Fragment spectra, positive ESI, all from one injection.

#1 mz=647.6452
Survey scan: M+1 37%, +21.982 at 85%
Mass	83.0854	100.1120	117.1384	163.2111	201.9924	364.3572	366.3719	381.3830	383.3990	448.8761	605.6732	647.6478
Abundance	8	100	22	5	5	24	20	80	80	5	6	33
ion	C6H11+	C6H14N+	C6H17N2+	-	-	C24H46NO+	C24H48NO+	C24H49N2O+	C24H51N2O+	-	-	C42H83N2O2+ precursor
Interpretation: Ion C42H83N2O2+, likely [M+H]+ of C42H82N2O2; structure open. Confidence 0.95. tR 1162 s.
Possible structures for C42H82N2O2 [M+H]+ (probability): CCCCCCCCC=CCCCCCCCC(=O)NCCCCC(C)NC(=O)CCCCCCCCCCCCCCCCC 20% | CCCCCCCCC=CCCCCCCCC(=O)NCCCCCCNC(=O)CCCCCCCCCCCCCCCCC (in silico) 13% | other 67%

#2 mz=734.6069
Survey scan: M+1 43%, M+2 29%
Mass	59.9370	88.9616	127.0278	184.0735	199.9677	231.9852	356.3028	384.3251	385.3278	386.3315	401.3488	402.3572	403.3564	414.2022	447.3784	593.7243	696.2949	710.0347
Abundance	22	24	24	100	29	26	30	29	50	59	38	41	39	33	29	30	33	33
ion	-	-	-	C5H15NO4P+	-	-	-	C26H42NO+	-	-	-	C23H48NO4+	C27H47O2+	-	-	-	-	-
Interpretation: Lipid: PC O-33:0 (C41H84NO7P, [M+H]+). Sum composition; the individual chains are not resolved. tR 1171 s.

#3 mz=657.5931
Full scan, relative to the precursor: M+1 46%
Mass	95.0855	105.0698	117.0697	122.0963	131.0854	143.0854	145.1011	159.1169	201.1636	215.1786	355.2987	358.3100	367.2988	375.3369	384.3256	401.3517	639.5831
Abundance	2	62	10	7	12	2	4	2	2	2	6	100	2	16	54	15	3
ion	-	C8H9+	C9H9+	C8H12N+	C10H11+	-	-	-	-	-	C25H39O+	C24H40NO+	-	C24H43N2O+	C26H42NO+	C26H45N2O+	-
Interpretation: Ion formula probably C42H77N2O3+. Confidence 0.65. tR 1199 s.

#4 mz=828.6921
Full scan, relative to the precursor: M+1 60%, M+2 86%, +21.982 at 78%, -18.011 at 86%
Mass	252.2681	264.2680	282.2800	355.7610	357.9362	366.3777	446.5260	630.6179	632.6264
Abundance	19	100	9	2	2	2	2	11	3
ion	C17H34N+	C18H34N+	C18H36NO+	-	-	-	-	C42H80NO2+	-
Interpretation: [M+H]+ of HexCer 42:1;O3, C48H93NO9. Confidence 0.95. tR 1228 s.

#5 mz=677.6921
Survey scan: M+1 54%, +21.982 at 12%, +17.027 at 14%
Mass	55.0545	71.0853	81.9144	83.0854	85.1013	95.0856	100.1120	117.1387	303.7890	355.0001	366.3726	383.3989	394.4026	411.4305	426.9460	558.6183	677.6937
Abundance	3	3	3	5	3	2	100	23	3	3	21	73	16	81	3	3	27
ion	-	-	-	C6H11+	-	-	C6H14N+	C6H17N2+	-	-	C24H48NO+	C24H51N2O+	C26H52NO+	C26H55N2O+	-	-	C44H89N2O2+ precursor
Interpretation: Ion C44H89N2O2+, likely [M+H]+ of C44H88N2O2; structure open. Confidence 0.91. tR 1234 s.
Possible structures for C44H88N2O2 [M+H]+ (probability): CCCCCCCCCCCCCCCCCCCC(=O)NCCCCCCNC(=O)CCCCCCCCCCCCCCCCC (in silico) 16% | other 84%

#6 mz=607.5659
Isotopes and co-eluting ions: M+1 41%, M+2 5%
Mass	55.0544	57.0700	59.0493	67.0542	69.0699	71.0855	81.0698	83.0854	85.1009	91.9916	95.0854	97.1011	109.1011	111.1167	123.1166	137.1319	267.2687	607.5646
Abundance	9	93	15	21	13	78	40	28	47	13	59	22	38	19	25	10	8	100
ion	C4H7+	C4H9+	C3H7O+	C5H7+	C5H9+	C5H11+	C6H9+	C6H11+	C6H13+	-	C7H11+	C7H13+	C8H13+	C8H15+	C9H15+	C10H17+	C18H35O+	C39H75O4+ precursor
Interpretation: Ion formula C39H75O4+; adduct and structure open. Confidence 1.00. tR 1266 s.

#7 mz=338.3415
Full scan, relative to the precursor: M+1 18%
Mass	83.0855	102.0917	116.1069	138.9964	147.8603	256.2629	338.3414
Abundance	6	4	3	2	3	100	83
ion	C6H11+	-	-	-	-	C16H34NO+ (loss of C6H10)	C22H44NO+ precursor
Interpretation: Ion formula C22H44NO+; adduct and structure open. Confidence 1.00. tR 1292 s.

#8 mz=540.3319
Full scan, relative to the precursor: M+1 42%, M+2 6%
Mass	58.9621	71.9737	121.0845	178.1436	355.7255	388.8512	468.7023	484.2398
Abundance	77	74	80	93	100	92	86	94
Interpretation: Not annotated. tR 1303 s.

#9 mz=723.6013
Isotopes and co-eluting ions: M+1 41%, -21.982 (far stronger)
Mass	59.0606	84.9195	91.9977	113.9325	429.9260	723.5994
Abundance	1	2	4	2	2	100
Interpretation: No annotation. tR 1353 s.

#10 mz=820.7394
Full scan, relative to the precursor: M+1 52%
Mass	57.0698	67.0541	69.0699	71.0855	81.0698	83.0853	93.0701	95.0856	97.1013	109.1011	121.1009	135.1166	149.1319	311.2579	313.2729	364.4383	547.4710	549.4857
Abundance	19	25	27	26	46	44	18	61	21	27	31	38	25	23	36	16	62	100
ion	C4H9+	C5H7+	C5H9+	C5H11+	C6H9+	C6H11+	C7H9+	C7H11+	C7H13+	C8H13+	C9H13+	C10H15+	C11H17+	C19H35O3+	C19H37O3+	-	C35H63O4+	C35H65O4+
Interpretation: [M+NH4]+ of TG 48:2, C51H94O6 (rule-based lipid annotation). tR 1381 s.

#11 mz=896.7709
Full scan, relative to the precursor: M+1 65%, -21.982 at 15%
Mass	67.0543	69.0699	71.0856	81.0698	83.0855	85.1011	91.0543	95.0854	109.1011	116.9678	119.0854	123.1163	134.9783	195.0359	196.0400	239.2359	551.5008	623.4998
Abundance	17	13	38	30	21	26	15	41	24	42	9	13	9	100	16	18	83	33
ion	C5H7+	C5H9+	C5H11+	C6H9+	C6H11+	C6H13+	C7H7+	C7H11+	C8H13+	-	C9H11+	C9H15+	-	-	-	C16H31O+	C35H67O4+	-
Interpretation: triacylglycerol; TG 54:6; C57H98O6; [M+NH4]+. Sum composition; the individual chains are not resolved. tR 1388 s.

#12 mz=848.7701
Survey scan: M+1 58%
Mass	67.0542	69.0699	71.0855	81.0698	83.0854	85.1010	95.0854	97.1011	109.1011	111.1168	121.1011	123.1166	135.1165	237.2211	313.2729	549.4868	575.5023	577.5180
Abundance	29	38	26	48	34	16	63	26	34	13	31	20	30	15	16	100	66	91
ion	C5H7+	C5H9+	C5H11+	C6H9+	C6H11+	C6H13+	C7H11+	C7H13+	C8H13+	C8H15+	C9H13+	C9H15+	C10H15+	C16H29O+	C19H37O3+	C35H65O4+	C37H67O4+	C37H69O4+
Interpretation: Lipid: TG 50:2 (C53H98O6, [M+NH4]+). tR 1412 s.

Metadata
Species: Homo sapiens
MS platform: Thermo Q Exactive Orbitrap
Preparation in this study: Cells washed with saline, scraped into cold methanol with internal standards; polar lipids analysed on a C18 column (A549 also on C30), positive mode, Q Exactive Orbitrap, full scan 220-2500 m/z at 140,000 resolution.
Strain: A549
Material: lung cancer cells
Genotype: wild type
Treatment: 13C3 serine tracer
Method: reversed phase C30, positive mode
Time: 24 hours
Project: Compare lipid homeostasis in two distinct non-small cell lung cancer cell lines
